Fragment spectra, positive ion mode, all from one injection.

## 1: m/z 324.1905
strong (>30%): 324.190 [C16H26N3O4+ (precursor)] 179.118 [C10H15N2O+]
medium (5-30%): 207.112 [C11H15N2O2+] 151.121 151.087 [C8H11N2O+] 150.078 [C8H10N2O+•] 137.071 [C7H9N2O+]
weak (<5%): 181.133 [C10H17N2O+] 178.074 [C9H10N2O2+•] 167.117 [C9H15N2O+] 164.093 152.124 121.074 109.075 [C6H9N2+]
Identity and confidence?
Ion C16H26N3O4+, likely [M+H]+ of C16H25N3O4; structure open. (p = 0.95). Observed at 178 s.

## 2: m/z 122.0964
strong (>30%): 105.071 [C8H9+ (loss of NH3)]
medium (5-30%): 122.097 [C8H12N+ (precursor)] 106.074 103.065
weak (<5%): 105.038
Identity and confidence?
Composition C8H12N+; not identified further. (p = 1.00). Observed at 180 s.

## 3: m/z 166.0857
strong (>30%): 120.080 [C8H10N+ (loss of CH2O2)] 84.959
medium (5-30%): 166.083 160.065 151.936 148.088 147.043 143.993 143.059 142.036 124.083 124.010 122.092 74.929
What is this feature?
Ion C9H12NO2+, likely [M+H]+ of C9H11NO2; structure open. (p = 0.95). Observed at 296 s.
Structure candidates for C9H11NO2 [M+H]+, most likely first: Phenylalanine, NC(Cc1ccccc1)C(=O)O 0.15; 1,2,3,5-tetrahydroindolizine-5-carboxylic acid, O=C(O)C1C=CC=C2CCCN21 0.05; other 0.80

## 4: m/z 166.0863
strong (>30%): 120.080 [C8H10N+ (loss of CH2O2)]
medium (5-30%): 166.089 162.011 152.060 144.003 139.130 136.059 135.091 124.087 122.071 104.049 [C7H6N+ (loss of C2H6O2)] 103.052 84.958 81.070 [C6H9+ (loss of C3H3NO2)]
Which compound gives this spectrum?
Ion C9H12NO2+, likely [M+H]+ of C9H11NO2; structure open. (p = 0.94). Observed at 334 s.
Structure candidates for C9H11NO2 [M+H]+, most likely first: Phenylalanine, NC(Cc1ccccc1)C(=O)O 0.34; other 0.66

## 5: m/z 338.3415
strong (>30%): 338.341 [C22H44NO+ (precursor)]
medium (5-30%): 321.311 303.305 [C22H39+ (loss of H2O + NH3)] 156.139 [C9H18NO+] 149.136 139.108 135.114 128.110 125.132 [C9H17+] 111.117 [C8H15+] 100.074 [C5H10NO+] 97.101 [C7H13+] 83.086 [C6H11+] 81.069 [C6H9+]
Best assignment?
Ion C22H44NO+, likely [M+H]+ of C22H43NO; structure open. (p = 0.92). Observed at 467 s.

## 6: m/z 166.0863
strong (>30%): 166.090 120.079 [C8H10N+ (loss of CH2O2)]
medium (5-30%): 131.046 124.083 121.081 103.053 [C8H7+ (loss of CH5NO2)] 83.058
weak (<5%): 149.104 137.072 123.118 108.041 107.055 93.070 [C7H9+ (loss of C2H3NO2)]
What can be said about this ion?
Level 2: Phenylalanine | C9H11NO2 | [M+H]+ | NC(Cc1ccccc1)C(=O)O. Observed at 490 s.

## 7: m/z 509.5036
strong (>30%): 509.506 [C32H65N2O2+ (precursor)] 299.306 [C18H39N2O+] 283.282 282.280 [C18H36NO+] 281.295 [C18H37N2+] 271.275 [C16H35N2O+] 254.249 [C16H32NO+] 253.266
medium (5-30%): 327.330 310.310 [C20H40NO+] 300.312 255.250 243.242 [C14H31N2O+] 226.212
Identity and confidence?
Ion C32H65N2O2+, likely [M+H]+ of C32H64N2O2; structure open. (p = 0.93). Observed at 559 s.
Structure candidates for C32H64N2O2 [M+H]+, most likely first: N-[2-(tetradecanoylamino)ethyl]hexadecanamide, CCCCCCCCCCCCCCCC(=O)NCCNC(=O)CCCCCCCCCCCCC 0.50; other 0.50

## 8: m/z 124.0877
strong (>30%): 124.088 [C6H10N3+ (precursor)]
weak (<5%): 84.062 83.060 [C4H7N2+ (loss of C2H3N)] 82.064
What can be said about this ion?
Composition C6H10N3+; not identified further. (p = 0.92). Observed at 591 s.

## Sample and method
Study organism: Homo sapiens
Instrument: maXis
Setting: aerobic
Strain: Streptococcus sobrinus W1703
Material: culture supernatant
Method: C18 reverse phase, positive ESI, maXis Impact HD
Extract: SPE, 100% methanol elution
Medium: tryptic soy broth
Project: HMP cultures full set
